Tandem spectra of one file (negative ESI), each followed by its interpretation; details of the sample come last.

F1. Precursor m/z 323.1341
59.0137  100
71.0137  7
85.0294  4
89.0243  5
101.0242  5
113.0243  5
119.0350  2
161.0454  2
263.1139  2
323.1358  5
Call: The ion is C13H23O9-. Energy setting: 27.5.
Peak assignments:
59.0137: C2H3O2-
71.0137: C3H3O2-
89.0243: C3H5O3-
101.0242: C4H5O3-
113.0243: C5H5O3-
323.1358: precursor

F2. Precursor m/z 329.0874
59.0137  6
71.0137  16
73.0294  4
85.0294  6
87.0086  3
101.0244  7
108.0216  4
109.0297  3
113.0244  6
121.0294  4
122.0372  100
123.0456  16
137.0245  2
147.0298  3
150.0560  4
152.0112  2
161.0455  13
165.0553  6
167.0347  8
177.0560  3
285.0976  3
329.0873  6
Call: Ion C14H17O9-, likely [M-H]- of C14H18O9; structure open. Likely class: Organooxygen compounds. Energy setting: 27.5.
Peak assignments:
59.0137: C2H3O2-
71.0137: C3H3O2-
85.0294: C4H5O2-
101.0244: C4H5O3-
113.0244: C5H5O3-
121.0294: C7H5O2-
122.0372: C7H6O2-•
123.0456: C7H7O2-
161.0455: C6H9O5-
165.0553: C9H9O3-
167.0347: C8H7O4-
329.0873: precursor

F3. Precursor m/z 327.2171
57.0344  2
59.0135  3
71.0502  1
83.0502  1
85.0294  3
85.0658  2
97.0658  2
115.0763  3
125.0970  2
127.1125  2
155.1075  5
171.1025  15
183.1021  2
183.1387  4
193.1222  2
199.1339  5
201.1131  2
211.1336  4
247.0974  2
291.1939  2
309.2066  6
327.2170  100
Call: Ion C18H31O5-, likely [M-H]- of C18H32O5; structure open. Energy setting: 27.5.
Peak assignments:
57.0344: C3H5O-
59.0135: C2H3O2-
71.0502: C4H7O-
83.0502: C5H7O-
85.0294: C4H5O2-
85.0658: C5H9O-
97.0658: C6H9O-
115.0763: C6H11O2-
125.0970: C8H13O-
127.1125: C8H15O-
155.1075: C9H15O2-
171.1025: C9H15O3-
183.1387: C11H19O2-
199.1339: C11H19O3-
201.1131: C10H17O4-
211.1336: C12H19O3-
327.2170: precursor

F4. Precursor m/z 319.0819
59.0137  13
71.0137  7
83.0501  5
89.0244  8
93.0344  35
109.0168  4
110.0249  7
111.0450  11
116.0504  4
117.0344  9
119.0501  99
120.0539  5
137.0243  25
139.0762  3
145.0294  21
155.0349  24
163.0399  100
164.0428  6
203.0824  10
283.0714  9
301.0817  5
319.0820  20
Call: The ion is C16H15O7-. Likely class: Cinnamic acids and derivatives. Energy setting: 27.5.
Peak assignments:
59.0137: C2H3O2-
71.0137: C3H3O2-
83.0501: C5H7O-
89.0244: C3H5O3-
93.0344: C6H5O-
111.0450: C6H7O2-
117.0344: C8H5O-
119.0501: C8H7O-
137.0243: C7H5O3-
145.0294: C9H5O2-
155.0349: C7H7O4-
163.0399: C9H7O3-
319.0820: precursor

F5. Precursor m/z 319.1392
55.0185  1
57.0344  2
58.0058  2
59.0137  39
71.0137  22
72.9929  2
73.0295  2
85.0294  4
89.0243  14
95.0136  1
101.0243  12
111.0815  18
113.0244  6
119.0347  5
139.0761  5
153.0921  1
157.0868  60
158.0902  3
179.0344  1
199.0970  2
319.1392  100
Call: Ion C14H23O8-, likely [M-H]- of C14H24O8; structure open. Energy setting: 27.5.
Peak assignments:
59.0137: C2H3O2-
71.0137: C3H3O2-
85.0294: C4H5O2-
89.0243: C3H5O3-
101.0243: C4H5O3-
111.0815: C7H11O-
113.0244: C5H5O3-
119.0347: C4H7O4-
139.0761: C8H11O2-
157.0868: C8H13O3-
319.1392: precursor
Chance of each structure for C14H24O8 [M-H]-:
0.09 O=C(O)C(OC1OC(CO)C(O)C(O)C1O)C1CCCCC1 (in silico)
0.03 C=CCCCCC(OC1OC(CO)C(O)C(O)C1O)C(=O)O (in silico)
0.88 not listed

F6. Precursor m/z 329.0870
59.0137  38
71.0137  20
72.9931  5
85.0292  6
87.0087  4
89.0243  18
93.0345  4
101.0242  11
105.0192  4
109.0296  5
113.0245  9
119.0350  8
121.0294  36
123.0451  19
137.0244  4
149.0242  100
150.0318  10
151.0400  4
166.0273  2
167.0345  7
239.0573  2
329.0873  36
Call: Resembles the [M-H]- spectrum of Hydroxytyrosol 1-O-glucoside (OCC1OC(OCCc2ccc(O)c(O)c2)C(O)C(O)C1O, m/z 315.1085); the precursor differs by +O -H2. (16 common, 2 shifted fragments) Likely C14H18O9, observed as [M-H]-. The scaffold is a hypothesis. Energy setting: 27.5.
Peak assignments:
59.0137: C2H3O2-
71.0137: C3H3O2-
72.9931: C2HO3-
85.0292: C4H5O2-
87.0087: C3H3O3-
89.0243: C3H5O3-
101.0242: C4H5O3-
113.0245: C5H5O3-
119.0350: C4H7O4-
123.0451: C7H7O2-
137.0244: C7H5O3-
149.0242: C8H5O3-
167.0345: C8H7O4-
329.0873: precursor

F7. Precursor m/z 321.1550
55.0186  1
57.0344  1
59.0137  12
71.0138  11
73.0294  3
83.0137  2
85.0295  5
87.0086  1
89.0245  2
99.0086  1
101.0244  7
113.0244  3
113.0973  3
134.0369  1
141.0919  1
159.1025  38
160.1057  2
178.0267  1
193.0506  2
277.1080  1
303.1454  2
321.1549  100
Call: Ion C14H25O8-, likely [M-H]- of C14H26O8; structure open. Likely class: Fatty Acyls. Energy setting: 27.5.
Peak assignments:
55.0186: C3H3O-
59.0137: C2H3O2-
71.0138: C3H3O2-
73.0294: C3H5O2-
83.0137: C4H3O2-
85.0295: C4H5O2-
87.0086: C3H3O3-
89.0245: C3H5O3-
101.0244: C4H5O3-
113.0244: C5H5O3-
113.0973: C7H13O-
159.1025: C8H15O3-
303.1454: C14H23O7- (loss of H2O)
321.1549: precursor
Chance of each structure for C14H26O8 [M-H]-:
0.16 CCCCCCC(OC1OC(CO)C(O)C(O)C1O)C(=O)O (in silico)
0.84 not listed

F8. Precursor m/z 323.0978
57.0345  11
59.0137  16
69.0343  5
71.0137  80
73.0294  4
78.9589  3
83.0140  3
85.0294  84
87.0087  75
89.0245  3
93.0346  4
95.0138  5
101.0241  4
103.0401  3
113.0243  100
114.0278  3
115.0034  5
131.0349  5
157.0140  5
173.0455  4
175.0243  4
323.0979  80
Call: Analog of 4,4-dimethyl-3-[(2S,3R,4S,5S,6R)-3,4,5-trihydroxy-6-(hydroxymethyl)oxan-2-yl]oxyoxolan-2-one (CC1(C)COC(=O)C1OC1OC(CO)C(O)C(O)C1O); mass difference +31.9898, +O2. (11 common, 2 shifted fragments) So [M-H]- of C12H20O10. The scaffold is a hypothesis. Energy setting: 27.5.
Peak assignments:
57.0345: C3H5O-
59.0137: C2H3O2-
71.0137: C3H3O2-
73.0294: C3H5O2-
83.0140: C4H3O2-
85.0294: C4H5O2-
87.0087: C3H3O3-
89.0245: C3H5O3-
95.0138: C5H3O2-
101.0241: C4H5O3-
113.0243: C5H5O3-
115.0034: C4H3O4-
323.0979: precursor

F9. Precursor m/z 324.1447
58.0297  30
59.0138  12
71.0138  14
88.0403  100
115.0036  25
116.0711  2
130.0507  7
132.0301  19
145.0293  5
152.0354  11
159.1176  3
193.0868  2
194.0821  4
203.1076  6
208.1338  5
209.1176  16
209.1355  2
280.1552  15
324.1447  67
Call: Ion C16H22NO6-, likely [M-H]- of C16H23NO6; structure open. Likely class: Carboxylic acids and derivatives. Energy setting: 27.5.
Peak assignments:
58.0297: C2H4NO-
59.0138: C2H3O2-
71.0138: C3H3O2-
88.0403: C3H6NO2-
115.0036: C4H3O4-
130.0507: C5H8NO3-
132.0301: C4H6NO4-
145.0293: C9H5O2-
152.0354: C7H6NO3-
194.0821: C10H12NO3-
203.1076: C13H15O2-
208.1338: C12H18NO2-
280.1552: C15H22NO4- (loss of CO2)
324.1447: precursor
Chance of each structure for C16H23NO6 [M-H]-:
0.15 CCC=CCC1C(=O)CCC1CC(=O)NC(CC(=O)O)C(=O)O (in silico)
0.85 not listed

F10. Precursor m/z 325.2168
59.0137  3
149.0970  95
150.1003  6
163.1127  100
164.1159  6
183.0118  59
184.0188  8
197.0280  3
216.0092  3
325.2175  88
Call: Ion C22H29O2-, likely [M-H]- of C22H30O2; structure open. Energy setting: 27.5.
Peak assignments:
149.0970: C10H13O-
163.1127: C11H15O-
325.2175: precursor
Chance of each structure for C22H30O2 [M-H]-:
0.19 Cc1cc(Cc2cc(C)cc(C(C)(C)C)c2O)c(O)c(C(C)C)c1
0.05 Cc1cc(Cc2cccc(C(C)(C)C)c2O)c(O)c(C(C)(C)C)c1
0.04 Cc1cc(Cc2cc(C(C)(C)C)ccc2O)c(O)c(C(C)(C)C)c1
0.03 Cc1cc(O)c(C(C)C)cc1Cc1cc(C(C)(C)C)c(O)cc1C
0.03 Cc1cc(C(C)(C)C)cc(Cc2cc(C(C)(C)C)ccc2O)c1O (in silico)
0.66 not listed

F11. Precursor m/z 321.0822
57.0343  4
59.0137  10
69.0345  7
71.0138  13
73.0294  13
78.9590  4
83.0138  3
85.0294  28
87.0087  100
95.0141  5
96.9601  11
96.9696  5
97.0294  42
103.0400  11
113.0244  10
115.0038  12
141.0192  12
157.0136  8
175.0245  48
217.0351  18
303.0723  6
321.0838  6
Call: Ion C12H17O10-, likely [M-H]- of C12H18O10; structure open. Energy setting: 27.5.
Peak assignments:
59.0137: C2H3O2-
69.0345: C4H5O-
71.0138: C3H3O2-
73.0294: C3H5O2-
85.0294: C4H5O2-
87.0087: C3H3O3-
95.0141: C5H3O2-
97.0294: C5H5O2-
103.0400: C4H7O3-
113.0244: C5H5O3-
115.0038: C4H3O4-
141.0192: C6H5O4-
157.0136: C6H5O5-
175.0245: C6H7O6-
217.0351: C8H9O7-
303.0723: C12H15O9- (loss of H2O)
321.0838: precursor
Chance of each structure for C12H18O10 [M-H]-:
0.18 Lepidimoic acid, CC1OC(O)C(OC2OC(C(=O)O)=CC(O)C2O)C(O)C1O
0.06 CC(O)C(O)C(O)C(C=O)OC1OC(C(=O)O)=CC(O)C1O
0.06 CC(O)C1OC(O)C(OC2OC(C(=O)O)=CC(O)C2O)C1O
0.03 O=C1OC(C(O)CO)C(O)=C1OC1OC(CO)C(O)CC1O
0.67 not listed

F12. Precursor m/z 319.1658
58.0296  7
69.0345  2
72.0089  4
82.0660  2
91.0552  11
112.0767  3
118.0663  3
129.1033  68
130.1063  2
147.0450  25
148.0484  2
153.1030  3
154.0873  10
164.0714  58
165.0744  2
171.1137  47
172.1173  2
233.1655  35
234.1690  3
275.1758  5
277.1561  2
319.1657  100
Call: The ion is C17H23N2O4-. Likely class: Carboxylic acids and derivatives. Energy setting: 27.5.
Peak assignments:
58.0296: C2H4NO-
72.0089: C2H2NO2-
91.0552: C7H7-
118.0663: C8H8N-
129.1033: C6H13N2O-
147.0450: C9H7O2-
153.1030: C8H13N2O-
154.0873: C8H12NO2-
164.0714: C9H10NO2-
171.1137: C8H15N2O2-
319.1657: precursor

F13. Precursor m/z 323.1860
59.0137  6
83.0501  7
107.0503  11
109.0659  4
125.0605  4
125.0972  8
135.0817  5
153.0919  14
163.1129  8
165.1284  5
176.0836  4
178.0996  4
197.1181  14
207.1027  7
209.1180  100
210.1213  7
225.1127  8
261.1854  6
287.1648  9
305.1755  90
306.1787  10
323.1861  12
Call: Ion C18H27O5-, likely [M-H]- of C18H28O5; structure open. Energy setting: 27.5.
Peak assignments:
59.0137: C2H3O2-
83.0501: C5H7O-
107.0503: C7H7O-
109.0659: C7H9O-
125.0605: C7H9O2-
125.0972: C8H13O-
135.0817: C9H11O-
153.0919: C9H13O2-
163.1129: C11H15O-
165.1284: C11H17O-
197.1181: C11H17O3-
207.1027: C12H15O3-
209.1180: C12H17O3-
323.1861: precursor
Chance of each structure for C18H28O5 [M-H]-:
0.13 CCC=CCC1(O)C(=O)C=CC1(O)CCCCCCCC(=O)O (in silico)
0.87 not listed

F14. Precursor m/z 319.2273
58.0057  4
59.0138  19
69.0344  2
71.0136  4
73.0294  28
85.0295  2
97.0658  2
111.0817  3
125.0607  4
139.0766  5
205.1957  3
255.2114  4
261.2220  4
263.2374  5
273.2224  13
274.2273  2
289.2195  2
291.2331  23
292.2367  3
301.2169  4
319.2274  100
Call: The ion is C20H31O3-. Energy setting: 27.5.
Peak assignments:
59.0138: C2H3O2-
69.0344: C4H5O-
71.0136: C3H3O2-
73.0294: C3H5O2-
85.0295: C4H5O2-
97.0658: C6H9O-
111.0817: C7H11O-
125.0607: C7H9O2-
139.0766: C8H11O2-
273.2224: C19H29O- (loss of CH2O2)
291.2331: C19H31O2- (loss of CO)
319.2274: precursor

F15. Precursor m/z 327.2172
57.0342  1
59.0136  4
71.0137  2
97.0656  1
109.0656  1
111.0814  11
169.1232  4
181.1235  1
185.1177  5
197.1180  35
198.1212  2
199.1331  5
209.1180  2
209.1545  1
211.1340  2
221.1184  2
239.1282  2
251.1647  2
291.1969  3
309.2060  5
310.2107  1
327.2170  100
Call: Ion C18H31O5-, likely [M-H]- of C18H32O5; structure open. Energy setting: 27.5.
Peak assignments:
59.0136: C2H3O2-
71.0137: C3H3O2-
97.0656: C6H9O-
111.0814: C7H11O-
169.1232: C10H17O2-
197.1180: C11H17O3-
209.1180: C12H17O3-
211.1340: C12H19O3-
291.1969: C18H27O3- (loss of 2 H2O)
327.2170: precursor

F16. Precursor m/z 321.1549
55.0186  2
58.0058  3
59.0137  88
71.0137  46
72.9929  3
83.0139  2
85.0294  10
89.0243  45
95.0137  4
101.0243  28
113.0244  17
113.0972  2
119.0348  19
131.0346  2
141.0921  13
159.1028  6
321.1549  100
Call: Ion C14H25O8-, likely [M-H]- of C14H26O8; structure open. Energy setting: 27.5.
Peak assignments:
59.0137: C2H3O2-
71.0137: C3H3O2-
85.0294: C4H5O2-
89.0243: C3H5O3-
95.0137: C5H3O2-
101.0243: C4H5O3-
113.0244: C5H5O3-
119.0348: C4H7O4-
141.0921: C8H13O2-
159.1028: C8H15O3-
321.1549: precursor

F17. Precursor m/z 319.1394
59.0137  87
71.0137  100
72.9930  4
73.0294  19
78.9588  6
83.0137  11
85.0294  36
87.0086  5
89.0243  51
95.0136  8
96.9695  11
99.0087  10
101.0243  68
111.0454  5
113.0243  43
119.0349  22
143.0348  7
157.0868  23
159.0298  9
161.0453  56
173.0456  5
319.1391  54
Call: The ion is C14H23O8-. Energy setting: 27.5.
Peak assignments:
59.0137: C2H3O2-
71.0137: C3H3O2-
72.9930: C2HO3-
73.0294: C3H5O2-
83.0137: C4H3O2-
85.0294: C4H5O2-
87.0086: C3H3O3-
89.0243: C3H5O3-
95.0136: C5H3O2-
99.0087: C4H3O3-
101.0243: C4H5O3-
111.0454: C6H7O2-
113.0243: C5H5O3-
119.0349: C4H7O4-
143.0348: C6H7O4-
157.0868: C8H13O3-
159.0298: C6H7O5-
161.0453: C6H9O5-
173.0456: C7H9O5-
319.1391: precursor

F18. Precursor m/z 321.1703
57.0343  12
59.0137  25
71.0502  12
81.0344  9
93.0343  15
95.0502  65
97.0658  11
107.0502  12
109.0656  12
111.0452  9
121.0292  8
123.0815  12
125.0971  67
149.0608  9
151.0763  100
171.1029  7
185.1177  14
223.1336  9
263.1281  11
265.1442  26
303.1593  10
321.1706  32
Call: Ion C18H25O5-, likely [M-H]- of C18H26O5; structure open. Energy setting: 27.5.
Peak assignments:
57.0343: C3H5O-
59.0137: C2H3O2-
71.0502: C4H7O-
81.0344: C5H5O-
93.0343: C6H5O-
95.0502: C6H7O-
97.0658: C6H9O-
107.0502: C7H7O-
109.0656: C7H9O-
111.0452: C6H7O2-
121.0292: C7H5O2-
123.0815: C8H11O-
125.0971: C8H13O-
149.0608: C9H9O2-
151.0763: C9H11O2-
171.1029: C9H15O3-
223.1336: C13H19O3- (loss of C5H6O2)
321.1706: precursor

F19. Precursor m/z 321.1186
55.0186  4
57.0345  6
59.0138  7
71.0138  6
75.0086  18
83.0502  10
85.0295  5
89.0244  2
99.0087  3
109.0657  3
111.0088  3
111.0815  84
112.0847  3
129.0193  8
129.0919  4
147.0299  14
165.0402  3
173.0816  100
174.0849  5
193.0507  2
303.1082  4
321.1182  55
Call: Ion C13H21O9-, likely [M-H]- of C13H22O9; structure open. Energy setting: 27.5.
Peak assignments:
55.0186: C3H3O-
57.0345: C3H5O-
59.0138: C2H3O2-
71.0138: C3H3O2-
75.0086: C2H3O3-
83.0502: C5H7O-
85.0295: C4H5O2-
111.0815: C7H11O-
129.0193: C5H5O4-
147.0299: C5H7O5-
173.0816: C8H13O4-
303.1082: C13H19O8- (loss of H2O)
321.1182: precursor

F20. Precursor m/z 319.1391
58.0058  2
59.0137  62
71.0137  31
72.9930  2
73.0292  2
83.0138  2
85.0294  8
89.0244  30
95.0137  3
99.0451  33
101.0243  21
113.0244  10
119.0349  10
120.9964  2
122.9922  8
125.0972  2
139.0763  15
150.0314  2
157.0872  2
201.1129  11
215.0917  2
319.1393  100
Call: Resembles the [M-H]- spectrum of Hydroxytyrosol 1-O-glucoside (OCC1OC(OCCc2ccc(O)c(O)c2)C(O)C(O)C1O, m/z 315.1085); the precursor differs by +H4. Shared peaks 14, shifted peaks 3. Likely C14H24O8, observed as [M-H]-. Most simply four more hydrogens, position undetermined. The link is tentative. Energy setting: 27.5.
Peak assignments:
59.0137: C2H3O2-
71.0137: C3H3O2-
72.9930: C2HO3-
73.0292: C3H5O2-
83.0138: C4H3O2-
85.0294: C4H5O2-
89.0244: C3H5O3-
95.0137: C5H3O2-
99.0451: C5H7O2-
101.0243: C4H5O3-
113.0244: C5H5O3-
119.0349: C4H7O4-
139.0763: C8H11O2-
157.0872: C8H13O3-
319.1393: precursor

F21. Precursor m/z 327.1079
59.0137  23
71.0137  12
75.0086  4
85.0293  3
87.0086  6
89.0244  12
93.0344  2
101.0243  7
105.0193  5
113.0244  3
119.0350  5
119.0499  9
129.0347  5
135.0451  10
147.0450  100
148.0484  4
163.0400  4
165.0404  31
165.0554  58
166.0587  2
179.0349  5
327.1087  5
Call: Ion C15H19O8-, likely [M-H]- of C15H20O8; structure open. Energy setting: 27.5.
Peak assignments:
59.0137: C2H3O2-
71.0137: C3H3O2-
87.0086: C3H3O3-
89.0244: C3H5O3-
101.0243: C4H5O3-
105.0193: C3H5O4-
119.0350: C4H7O4-
119.0499: C8H7O-
129.0347: C9H5O-
135.0451: C8H7O2-
147.0450: C9H7O2-
165.0404: C5H9O6-
165.0554: C9H9O3-
179.0349: C9H7O4-
327.1087: precursor
Chance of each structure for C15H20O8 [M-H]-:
0.22 O=C(O)C(Cc1ccccc1)OC1OC(CO)C(O)C(O)C1O (in silico)
0.78 not listed

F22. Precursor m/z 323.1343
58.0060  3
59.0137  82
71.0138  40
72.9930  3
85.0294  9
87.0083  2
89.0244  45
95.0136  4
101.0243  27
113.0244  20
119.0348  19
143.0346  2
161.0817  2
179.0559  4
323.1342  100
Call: Ion C13H23O9-, likely [M-H]- of C13H24O9; structure open. Energy setting: 27.5.
Peak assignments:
59.0137: C2H3O2-
71.0138: C3H3O2-
85.0294: C4H5O2-
89.0244: C3H5O3-
95.0136: C5H3O2-
101.0243: C4H5O3-
113.0244: C5H5O3-
119.0348: C4H7O4-
179.0559: C6H11O6-
323.1342: precursor

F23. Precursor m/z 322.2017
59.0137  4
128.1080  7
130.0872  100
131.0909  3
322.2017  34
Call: Ion C18H28NO4-, likely [M-H]- of C18H29NO4; structure open. Likely class: Carboxylic acids and derivatives. Energy setting: 27.5.
Peak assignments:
59.0137: C2H3O2-
128.1080: C7H14NO-
130.0872: C6H12NO2-
322.2017: precursor
Chance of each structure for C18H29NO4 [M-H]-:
0.30 JA-L-Ile, CCC=CCC1C(=O)CCC1CC(=O)NC(C(=O)O)C(C)CC
0.13 CCC=CCC1C(=O)CCC1CC(=O)NC(CC(C)C)C(=O)O
0.57 not listed

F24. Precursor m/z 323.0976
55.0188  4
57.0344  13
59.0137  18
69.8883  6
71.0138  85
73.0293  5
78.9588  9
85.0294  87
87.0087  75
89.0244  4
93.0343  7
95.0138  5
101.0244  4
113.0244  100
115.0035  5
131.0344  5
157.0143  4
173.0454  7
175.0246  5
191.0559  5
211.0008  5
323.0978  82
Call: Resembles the [M-H]- spectrum of 4,4-dimethyl-3-[(2S,3R,4S,5S,6R)-3,4,5-trihydroxy-6-(hydroxymethyl)oxan-2-yl]oxyoxolan-2-one (CC1(C)COC(=O)C1OC1OC(CO)C(O)C(O)C1O, m/z 291.1085); the precursor differs by +O2. 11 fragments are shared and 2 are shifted. That gives C12H20O10 ([M-H]-). The formula is firmer than the structure. Energy setting: 27.5.
Peak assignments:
55.0188: C3H3O-
57.0344: C3H5O-
59.0137: C2H3O2-
71.0138: C3H3O2-
73.0293: C3H5O2-
85.0294: C4H5O2-
87.0087: C3H3O3-
89.0244: C3H5O3-
95.0138: C5H3O2-
101.0244: C4H5O3-
113.0244: C5H5O3-
115.0035: C4H3O4-
323.0978: precursor

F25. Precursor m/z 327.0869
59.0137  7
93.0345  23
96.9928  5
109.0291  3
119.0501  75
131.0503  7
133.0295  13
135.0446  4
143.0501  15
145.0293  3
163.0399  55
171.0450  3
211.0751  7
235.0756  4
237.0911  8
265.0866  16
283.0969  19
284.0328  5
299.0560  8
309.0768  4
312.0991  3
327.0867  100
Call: The ion is C18H15O6-. Energy setting: 27.5.
Peak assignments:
59.0137: C2H3O2-
93.0345: C6H5O-
96.9928: C4HO3-
109.0291: C6H5O2-
119.0501: C8H7O-
131.0503: C9H7O-
133.0295: C8H5O2-
135.0446: C8H7O2-
143.0501: C10H7O-
145.0293: C9H5O2-
163.0399: C9H7O3-
299.0560: C16H11O6- (loss of C2H4)
309.0768: C18H13O5- (loss of H2O)
327.0867: precursor

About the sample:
Study organism: Osmanthus fragrans
Acquired on: Q Exactive
Title: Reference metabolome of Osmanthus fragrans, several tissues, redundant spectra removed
